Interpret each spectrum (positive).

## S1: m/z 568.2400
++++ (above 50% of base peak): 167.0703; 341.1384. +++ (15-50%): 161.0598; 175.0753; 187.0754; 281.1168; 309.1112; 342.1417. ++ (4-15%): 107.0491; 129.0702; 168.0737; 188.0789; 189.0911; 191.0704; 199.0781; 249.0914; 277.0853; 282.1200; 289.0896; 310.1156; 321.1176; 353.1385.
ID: C27H38NO12+; most likely C27H34O12 as [M+NH4]+. No structure assigned. Class: 2-arylbenzofuran flavonoids. Observed at 2.7 min.
Candidates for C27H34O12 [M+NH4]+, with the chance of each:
  COc1cc(C2Oc3c(OC)cc(C=CCOC4OC(CO)C(O)C(O)C4O)cc3C2CO)cc(OC)c1O (in silico) (13%)
  Scorzonoside, COc1cc(C2Oc3c(OC)cc(C=CCO)cc3C2CO)cc(OC)c1OC1OC(CO)C(O)C(O)C1O (7%)
  none of these (80%)

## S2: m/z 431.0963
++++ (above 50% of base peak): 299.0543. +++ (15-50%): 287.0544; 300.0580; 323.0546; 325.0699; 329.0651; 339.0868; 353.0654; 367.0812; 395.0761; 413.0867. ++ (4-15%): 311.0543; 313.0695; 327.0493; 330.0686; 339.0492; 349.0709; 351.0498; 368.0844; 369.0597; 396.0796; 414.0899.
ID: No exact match. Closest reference: a known compound, O=C1c2c(O)cc(O)cc2OC(c2ccc(O)c(OC3OC(CO)C(O)C(O)C3O)c2)C1O ([M+H-H2O]+ 449.1078), shifted by -18.0106 (-H2O). (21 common, 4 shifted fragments) Ion formula C21H19O10+. The formula is firmer than the structure. Observed at 2.9 min.

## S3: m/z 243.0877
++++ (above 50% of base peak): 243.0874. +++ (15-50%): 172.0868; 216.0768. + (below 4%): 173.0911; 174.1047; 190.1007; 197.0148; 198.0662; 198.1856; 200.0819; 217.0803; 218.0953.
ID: Neutral losses: CHN (hydrogen cyanide) to 216.0768. Level 2: lumichrome | C12H10N4O2 | [M+H]+ | c12cc(C)c(C)cc1nc1c(=O)[nH]c(=O)[nH]c1n2. Belongs to Pteridines and derivatives. Observed at 2.8 min.

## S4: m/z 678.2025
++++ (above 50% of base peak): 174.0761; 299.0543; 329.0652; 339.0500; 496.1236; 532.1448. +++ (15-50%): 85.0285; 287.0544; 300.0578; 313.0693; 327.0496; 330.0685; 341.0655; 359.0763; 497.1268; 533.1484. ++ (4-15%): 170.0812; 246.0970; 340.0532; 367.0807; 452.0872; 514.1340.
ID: Peaks explained: 532.1448 C25H26NO12+, 496.1236 C25H22NO10+, 339.0500 C18H11O7+, 329.0652 C17H13O7+, 299.0543 C16H11O6+, 174.0761 C7H12NO4+. C31H36NO16+; most likely C31H35NO16 as [M+H]+. No structure assigned. Observed at 2.9 min.

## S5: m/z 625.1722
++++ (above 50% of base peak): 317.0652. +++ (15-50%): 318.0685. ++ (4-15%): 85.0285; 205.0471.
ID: Peaks explained: 317.0652 C16H13O7+, 85.0285 C4H5O2+. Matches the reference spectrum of isorhamnetin-3-O-rutinoside. Formula C28H32O16, ion [M+H]+, structure COc1cc(-c2oc3cc(O)cc(O)c3c(=O)c2OC2OC(COC3OC(C)C(O)C(O)C3O)C(O)C(O)C2O)ccc1O. The isomer Isorhamnetin 3-O-neohesperidoside (COc1cc(-c2oc3cc(O)cc(O)c3c(=O)c2OC2OC(CO)C(O)C(O)C2OC2OC(C)C(O)C(O)C2O)ccc1O) fits about as well. Class: Phenylpropanoids and polyketides > Flavonoids. Observed at 2.7 min.

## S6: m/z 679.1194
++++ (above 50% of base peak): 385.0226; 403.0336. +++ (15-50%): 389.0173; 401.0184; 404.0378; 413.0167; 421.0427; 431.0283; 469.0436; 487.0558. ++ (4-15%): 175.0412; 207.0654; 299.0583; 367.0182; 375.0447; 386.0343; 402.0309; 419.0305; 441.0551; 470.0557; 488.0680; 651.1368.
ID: No confident match or formula. Observed at 2.9 min.

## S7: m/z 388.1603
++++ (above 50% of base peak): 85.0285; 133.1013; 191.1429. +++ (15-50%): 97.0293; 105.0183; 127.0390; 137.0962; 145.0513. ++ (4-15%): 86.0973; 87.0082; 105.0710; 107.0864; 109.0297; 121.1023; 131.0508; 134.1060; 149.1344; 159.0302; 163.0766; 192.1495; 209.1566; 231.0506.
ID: C17H26NO9+; most likely C17H22O9 as [M+NH4]+. No structure assigned. Observed at 2.7 min.
Candidates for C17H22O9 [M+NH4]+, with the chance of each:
  O=C(O)CC(=O)OCC1OC(OCCc2ccccc2)C(O)C(O)C1O (in silico) (11%)
  none of these (89%)

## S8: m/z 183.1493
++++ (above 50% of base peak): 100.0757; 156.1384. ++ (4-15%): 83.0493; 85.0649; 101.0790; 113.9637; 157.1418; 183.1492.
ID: Peaks explained: 156.1384 C9H18NO+, 100.0757 C5H10NO+, 85.0649 C5H9O+, 83.0493 C5H7O+. C10H19N2O+; most likely C10H18N2O as [M+H]+. No structure assigned. Observed at 2.9 min.

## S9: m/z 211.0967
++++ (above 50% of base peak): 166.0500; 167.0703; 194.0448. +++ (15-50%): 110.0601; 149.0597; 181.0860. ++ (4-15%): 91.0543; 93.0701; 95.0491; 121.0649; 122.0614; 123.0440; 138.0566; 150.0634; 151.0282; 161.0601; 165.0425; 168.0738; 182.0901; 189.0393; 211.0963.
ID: Ion formula C11H15O4+; adduct and structure open. Observed at 2.6 min.

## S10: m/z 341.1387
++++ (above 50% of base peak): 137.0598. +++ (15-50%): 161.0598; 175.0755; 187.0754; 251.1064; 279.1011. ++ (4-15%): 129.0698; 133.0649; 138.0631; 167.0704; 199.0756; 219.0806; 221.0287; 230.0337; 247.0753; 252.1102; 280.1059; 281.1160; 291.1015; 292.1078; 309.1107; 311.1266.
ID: Ion formula C20H21O5+; adduct and structure open. Observed at 2.7 min.

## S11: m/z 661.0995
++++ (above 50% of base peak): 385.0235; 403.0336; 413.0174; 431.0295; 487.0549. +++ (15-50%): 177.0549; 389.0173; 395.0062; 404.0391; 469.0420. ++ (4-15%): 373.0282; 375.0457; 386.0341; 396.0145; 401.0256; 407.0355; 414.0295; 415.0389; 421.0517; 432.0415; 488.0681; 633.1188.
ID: No confident match or formula. Observed at 2.9 min.

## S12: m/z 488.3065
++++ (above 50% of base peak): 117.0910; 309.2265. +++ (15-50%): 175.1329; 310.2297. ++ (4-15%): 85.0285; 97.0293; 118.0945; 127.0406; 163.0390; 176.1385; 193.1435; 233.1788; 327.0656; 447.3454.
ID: Main product ions: 309.2265 C15H33O6+, 175.1329 C9H19O3+, 117.0910 C6H13O2+, 85.0285 C4H5O2+. C21H46NO11+; most likely C21H42O11 as [M+NH4]+. No structure assigned. Observed at 2.5 min.
Candidates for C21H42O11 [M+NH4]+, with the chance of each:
  CC(O)COC(C)COC(C)COC(C)COC(C)COC1OC(CO)C(O)C(O)C1O (in silico) (7%)
  CC(CO)OCC(C)OCC(C)OCC(C)OCC(C)OC1OC(CO)C(O)C(O)C1O (in silico) (6%)
  none of these (87%)

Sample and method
Sample origin: Zea mays with Bacillus subtilis
Mass spectrometer: Q-Exactive
Preparation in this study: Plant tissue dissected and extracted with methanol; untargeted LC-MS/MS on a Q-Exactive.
Treatment: Bacillus subtilis inoculation
Material: corn plant tissue
Extract: methanol
Title: Corn-Bacillus Interaction V
Accession: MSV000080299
